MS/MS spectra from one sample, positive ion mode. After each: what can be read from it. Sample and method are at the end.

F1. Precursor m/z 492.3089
>40%: 104.1074 [C5H14NO+],184.0735 [C5H15NO4P+]
10-40%: 86.0970 [C5H12N+]
<10%: 79.0543,81.0706 [C6H9+],91.0549,93.0705 [C7H9+],95.0496,95.0862 [C7H11+],105.0702 [C8H9+],107.0857 [C8H11+],109.0648,109.1015 [C8H13+],118.0860,119.0856 [C9H11+],121.1014,125.0001 [C2H6O4P+],131.0853,133.1016,236.1490,457.2685,474.2945
ID: lysophosphatidylcholine; LPC 16:2; C24H46NO7P; [M+H]+. The chain is known only by its carbons and double bonds. Retention 576 s.

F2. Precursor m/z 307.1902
>40%: 81.0706 [C6H9+],121.1014 [C9H13+],167.0703 [C9H11O3+],271.1691,289.1800 [C18H25O3+],307.1904 [C18H27O4+ precursor]
10-40%: 93.0704 [C7H9+],95.0860 [C7H11+],107.0859 [C8H11+],109.1016 [C8H13+],119.0858 [C9H11+],133.1012,145.1012,147.1169 [C11H15+],159.1169 [C12H15+],173.1326 [C13H17+],187.1118 [C13H15O+],215.1792 [C16H23+],229.1589 [C16H21O+],243.1744 [C17H23O+],247.1684,261.1852 [C17H25O2+]
ID: Ion formula C18H27O4+; adduct and structure open. Retention 576 s.

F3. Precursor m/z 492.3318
>40%: 492.3323 [C28H46NO6+ precursor]
10-40%: 104.1074,184.0734
<10%: 79.0549 [C6H7+],81.0706 [C6H9+],86.0970,91.0548 [C7H7+],93.0704 [C7H9+],95.0497 [C6H7O+],95.0860 [C7H11+],100.1126 [C6H14N+],105.0702 [C8H9+],107.0859 [C8H11+],117.0702 [C9H9+],119.0858 [C9H11+],124.9997,131.0858 [C10H11+],132.1020 [C6H14NO2+],133.1011,144.1020 [C7H14NO2+],236.1492 [C10H22NO5+],474.3003
ID: Fragments are those of a lyso-DGTS or lyso-DGTA betaine lipid. Mass fits LDGTS 18:5, C28H45NO6, as [M+H]+. The chain is known only by its carbons and double bonds. Retention 577 s.

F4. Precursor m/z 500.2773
>40%: 359.2582 [C23H35O3+]
10-40%: 79.0549 [C6H7+],81.0705 [C6H9+],91.0548 [C7H7+],93.0704 [C7H9+],95.0861 [C7H11+],105.0703 [C8H9+],107.0860 [C8H11+],117.0702 [C9H9+],119.0858 [C9H11+],121.1015 [C9H13+],129.0548 [C6H9O3+],131.0857 [C10H11+],133.1013,145.1013,159.1170 [C12H15+]
<10%: 97.0653 [C6H9O+],109.1015 [C8H13+],129.0698 [C10H9+],147.1170 [C11H15+],173.1326 [C13H17+],201.1639 [C15H21+]
ID: Level 3: LPE 20:5 | C25H42NO7P | [M+H]+. The chain is known only by its carbons and double bonds. Retention 579 s.

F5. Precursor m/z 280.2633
>40%: 81.0705 [C6H9+],84.0814 [C5H10N+],95.0860 [C7H11+],220.1413,280.2634 [C18H34NO+ precursor]
10-40%: 79.0548 [C6H7+],89.1080,93.0706 [C7H9+],107.0862 [C8H11+],109.1017 [C8H13+],121.1017 [C9H13+],123.1174 [C9H15+],133.1016,137.1327 [C10H17+],147.1171 [C11H15+],219.1392,245.1535,245.1905,262.1841,263.1664
<10%: 129.1387,250.2547 [C17H32N+]
ID: Ion formula C18H34NO+; adduct and structure open. Retention 580 s.

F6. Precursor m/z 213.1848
>40%: 81.0705 [C6H9+],95.0860 [C7H11+],109.1016 [C8H13+],121.1014,123.1171 [C9H15+],213.1848 [C13H25O2+ precursor]
10-40%: 79.0549 [C6H7+],83.0863 [C6H11+],85.0654 [C5H9O+],88.0763,93.0704 [C7H9+],99.0810 [C6H11O+],107.0860 [C8H11+],135.1169 [C10H15+],157.1013,169.1008,171.1168,177.1639 [C13H21+],185.0956,185.1319,195.1167,195.1747 [C13H23O+]
ID: Ion formula C13H25O2+; adduct and structure open. Retention 583 s.

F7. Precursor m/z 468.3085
>40%: 104.1074 [C5H14NO+],184.0734 [C5H15NO4P+]
10-40%: 86.0970 [C5H12N+],468.3087 [C22H47NO7P+ precursor]
<10%: 125.0000 [C2H6O4P+],285.2425,450.2980 [C22H45NO6P+]
ID: Level 3: LPC 14:0 | C22H46NO7P | [M+H]+. The spectrum gives chain length, not branching or attachment site. Retention 583 s.

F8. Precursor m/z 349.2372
>40%: 81.0705 [C6H9+],91.0547 [C7H7+],93.0704 [C7H9+],95.0860 [C7H11+],105.0703 [C8H9+],107.0859 [C8H11+],109.1014 [C8H13+],119.0858 [C9H11+],121.1015 [C9H13+],131.0856 [C10H11+],133.1014,145.1012,159.1166 [C12H15+],171.1166 [C13H15+],173.1325 [C13H17+],183.1175 [C14H15+],215.1794 [C16H23+],239.1797 [C18H23+],257.1898 [C18H25O+],271.1692 [C18H23O2+],331.1908
10-40%: 157.1015 [C12H13+]
ID: Ion formula C21H33O4+; adduct and structure open. Retention 585 s.

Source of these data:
Instrument: Q Exactive
Study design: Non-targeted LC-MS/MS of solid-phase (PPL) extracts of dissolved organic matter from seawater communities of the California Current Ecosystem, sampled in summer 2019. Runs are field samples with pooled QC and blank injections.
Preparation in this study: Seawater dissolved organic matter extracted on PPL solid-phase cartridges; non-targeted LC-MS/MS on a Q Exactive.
Sample metadata: run type: pooled QC
Project: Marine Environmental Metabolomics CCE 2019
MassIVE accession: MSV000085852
